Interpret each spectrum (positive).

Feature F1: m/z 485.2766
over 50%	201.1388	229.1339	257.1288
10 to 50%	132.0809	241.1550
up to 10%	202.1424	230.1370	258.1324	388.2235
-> Likely formula C26H36N4O5 ([M+H]+, ion C26H37N4O5+). Class: Carboxylic acids and derivatives. Retention 3.7 min.

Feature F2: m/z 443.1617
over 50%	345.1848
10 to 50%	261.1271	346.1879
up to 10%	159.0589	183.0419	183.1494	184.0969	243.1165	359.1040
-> Likely formula C16H31N2O8PS ([M+H]+, ion C16H32N2O8PS+). Class: Carboxylic acids and derivatives. Retention 3.4 min.
Chance of each structure for C16H31N2O8PS [M+H]+: CCCCC(=O)SCCNC(=O)CCNC(=O)C(O)C(C)(C)COP(=O)(O)O (in silico): 13%; CC(C)CC(=O)SCCNC(=O)CCNC(=O)C(O)C(C)(C)COP(=O)(O)O (in silico): 6%; something else: 81%

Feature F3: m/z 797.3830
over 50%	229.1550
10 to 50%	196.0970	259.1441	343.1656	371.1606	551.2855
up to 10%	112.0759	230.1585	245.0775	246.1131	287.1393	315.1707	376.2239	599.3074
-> Unknown. Retention 3.8 min.

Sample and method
Species: Bacillus sp. OK838
Instrument: Q Exactive
Study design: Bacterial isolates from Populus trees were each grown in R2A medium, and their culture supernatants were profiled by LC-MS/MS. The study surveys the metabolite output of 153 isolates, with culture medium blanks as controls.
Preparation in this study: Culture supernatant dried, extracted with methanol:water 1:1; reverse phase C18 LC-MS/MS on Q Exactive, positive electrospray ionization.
Strain: Bacillus sp. OK838
Method: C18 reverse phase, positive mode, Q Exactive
Material: culture supernatant
Extract: methanol-water (1:1)
Medium: R2A
Data set: Populus trees 153 microbial isolates
